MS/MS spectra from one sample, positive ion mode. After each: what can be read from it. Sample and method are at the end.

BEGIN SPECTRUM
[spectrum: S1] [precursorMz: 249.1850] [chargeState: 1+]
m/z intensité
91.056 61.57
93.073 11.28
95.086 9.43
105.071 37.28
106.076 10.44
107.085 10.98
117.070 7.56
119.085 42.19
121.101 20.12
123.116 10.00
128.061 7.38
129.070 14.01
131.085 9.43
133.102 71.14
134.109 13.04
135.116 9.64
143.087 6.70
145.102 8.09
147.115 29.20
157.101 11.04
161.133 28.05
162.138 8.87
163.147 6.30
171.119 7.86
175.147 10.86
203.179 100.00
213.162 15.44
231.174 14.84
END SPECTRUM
Ion formula C16H25O2+; adduct and structure open. Confidence 1.00. Retention time: 7.0 min.
Fragment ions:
95.086 = C7H11+ loss of C9H14O2
107.085 = C8H11+ loss of C8H14O2
117.070 = C9H9+ loss of C7H16O2
119.085 = C9H11+ loss of C7H14O2
121.101 = C9H13+ loss of C7H12O2
123.116 = C9H15+ loss of C7H10O2
129.070 = C10H9+ loss of C6H16O2
131.085 = C10H11+ loss of C6H14O2
133.102 = C10H13+ loss of C6H12O2
134.109 = C10H14+•
135.116 = C10H15+ loss of C6H10O2
145.102 = C11H13+ loss of C5H12O2
161.133 = C12H17+ loss of C4H8O2
203.179 = C15H23+ loss of CH2O2
231.174 = C16H23O+ loss of H2O

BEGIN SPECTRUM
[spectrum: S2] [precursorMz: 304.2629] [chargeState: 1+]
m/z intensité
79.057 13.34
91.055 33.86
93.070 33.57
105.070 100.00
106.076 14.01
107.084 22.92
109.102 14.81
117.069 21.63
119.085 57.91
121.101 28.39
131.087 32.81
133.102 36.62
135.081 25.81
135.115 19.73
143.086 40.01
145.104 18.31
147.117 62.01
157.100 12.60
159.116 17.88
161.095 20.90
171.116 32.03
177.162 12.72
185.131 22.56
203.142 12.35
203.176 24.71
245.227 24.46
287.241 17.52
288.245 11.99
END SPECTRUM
Ion formula C20H34NO+; adduct and structure open. Confidence 1.00. Retention time: 7.4 min.
Fragment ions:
91.055 = C7H7+
93.070 = C7H9+
105.070 = C8H9+ loss of C12H25NO
109.102 = C8H13+ loss of C12H21NO
117.069 = C9H9+ loss of C11H25NO
119.085 = C9H11+ loss of C11H23NO
121.101 = C9H13+ loss of C11H21NO
135.081 = C9H11O+ loss of C11H23N
143.086 = C11H11+ loss of C9H23NO
147.117 = C11H15+ loss of C9H19NO
159.116 = C12H15+ loss of C8H19NO
161.095 = C11H13O+ loss of C9H21N
245.227 = C18H29+ loss of C2H5NO
288.245 = C20H32O+•

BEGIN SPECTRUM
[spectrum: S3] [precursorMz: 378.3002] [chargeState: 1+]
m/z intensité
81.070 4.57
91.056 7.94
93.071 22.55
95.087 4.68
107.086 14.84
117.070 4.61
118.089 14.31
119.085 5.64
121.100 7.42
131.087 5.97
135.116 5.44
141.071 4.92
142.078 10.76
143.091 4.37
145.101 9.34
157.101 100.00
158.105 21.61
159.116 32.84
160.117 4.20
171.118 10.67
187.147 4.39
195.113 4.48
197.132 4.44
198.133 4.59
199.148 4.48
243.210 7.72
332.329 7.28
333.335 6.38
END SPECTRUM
Ion formula C23H40NO3+; adduct and structure open. Confidence 0.98. Retention time: 7.5 min.
Fragment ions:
81.070 = C6H9+
93.071 = C7H9+
107.086 = C8H11+
117.070 = C9H9+
119.085 = C9H11+
135.116 = C10H15+
142.078 = C11H10+•
145.101 = C11H13+
157.101 = C12H13+
159.116 = C12H15+
171.118 = C13H15+
197.132 = C15H17+ loss of C8H23NO3
199.148 = C15H19+ loss of C8H21NO3

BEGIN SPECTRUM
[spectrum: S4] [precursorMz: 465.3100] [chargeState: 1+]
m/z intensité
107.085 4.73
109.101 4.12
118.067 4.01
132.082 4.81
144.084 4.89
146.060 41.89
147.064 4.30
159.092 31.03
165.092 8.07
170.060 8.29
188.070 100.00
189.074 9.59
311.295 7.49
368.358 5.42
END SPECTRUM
Likely formula C29H40N2O3 ([M+H]+, ion C29H41N2O3+). Confidence 0.94. Retention time: 7.5 min.
Fragment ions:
107.085 = C8H11+
109.101 = C8H13+
146.060 = C9H8NO+
159.092 = C10H11N2+
165.092 = C10H13O2+
170.060 = C11H8NO+
188.070 = C11H10NO2+

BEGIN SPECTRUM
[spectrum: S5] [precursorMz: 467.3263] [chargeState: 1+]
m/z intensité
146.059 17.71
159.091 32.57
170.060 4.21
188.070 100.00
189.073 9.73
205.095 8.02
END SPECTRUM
[M+H]+ of FA 18:2 amide of tryptophan, C29H42N2O3; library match, given at the level the spectrum supports. Retention time: 7.7 min.
Fragment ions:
146.059 = C9H8NO+
159.091 = C10H11N2+
170.060 = C11H8NO+
188.070 = C11H10NO2+

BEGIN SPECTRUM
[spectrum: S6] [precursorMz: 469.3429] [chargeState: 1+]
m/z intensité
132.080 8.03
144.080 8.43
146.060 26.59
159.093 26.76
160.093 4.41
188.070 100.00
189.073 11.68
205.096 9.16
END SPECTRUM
Ion formula C29H45N2O3+; adduct and structure open. Class: Carboxylic acids and derivatives. Confidence 1.00. Retention time: 8.1 min.
Fragment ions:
132.080 = C9H10N+
144.080 = C10H10N+
146.060 = C9H8NO+
159.093 = C10H11N2+
188.070 = C11H10NO2+

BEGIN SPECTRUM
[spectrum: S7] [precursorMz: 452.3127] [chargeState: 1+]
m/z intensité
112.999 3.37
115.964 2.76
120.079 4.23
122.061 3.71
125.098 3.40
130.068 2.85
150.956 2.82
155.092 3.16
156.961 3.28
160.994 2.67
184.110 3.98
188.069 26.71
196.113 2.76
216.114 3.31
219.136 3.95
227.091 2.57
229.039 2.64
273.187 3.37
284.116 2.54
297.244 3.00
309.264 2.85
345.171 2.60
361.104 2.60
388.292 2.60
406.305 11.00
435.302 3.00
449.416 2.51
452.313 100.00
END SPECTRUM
Ion formula C27H43NNaO3+; adduct and structure open. Another ion of the same compound would help confirm this. Confidence 0.96. Retention time: 8.3 min.
Fragment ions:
120.079 = C6H11NNa+
184.110 = C11H15NNa+
188.069 = C9H11NNaO2+
196.113 = C14H14N+
216.114 = C14H16O2+•
219.136 = C12H20NaO2+
297.244 = C18H33O3+ loss of C9H10NNa
452.313 = C27H43NNaO3+ (precursor)

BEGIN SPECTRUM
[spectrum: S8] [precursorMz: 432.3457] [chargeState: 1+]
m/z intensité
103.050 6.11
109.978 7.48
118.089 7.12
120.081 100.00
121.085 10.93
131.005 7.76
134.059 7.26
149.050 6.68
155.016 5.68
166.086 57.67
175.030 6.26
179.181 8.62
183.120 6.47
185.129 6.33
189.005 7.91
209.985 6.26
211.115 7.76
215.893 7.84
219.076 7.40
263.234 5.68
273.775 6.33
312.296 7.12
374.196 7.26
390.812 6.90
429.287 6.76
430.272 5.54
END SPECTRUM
Ion formula C27H46NO3+; adduct and structure open. Confidence 0.99. Retention time: 8.7 min.
Fragment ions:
120.081 = C8H10N+
134.059 = C8H8NO+
166.086 = C9H12NO2+

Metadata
Species: Mus musculus
MS platform: impact
Study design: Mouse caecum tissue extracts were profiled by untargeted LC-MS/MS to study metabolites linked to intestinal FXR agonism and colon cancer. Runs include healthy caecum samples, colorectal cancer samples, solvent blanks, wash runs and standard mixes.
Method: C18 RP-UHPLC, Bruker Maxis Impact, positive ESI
Material: caecum tissue
Health: healthy
Extract: methanol-water (1:1)
Data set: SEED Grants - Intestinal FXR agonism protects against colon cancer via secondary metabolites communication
Keywords: SEED Grants, Mouse, GNPS, Metabolomics
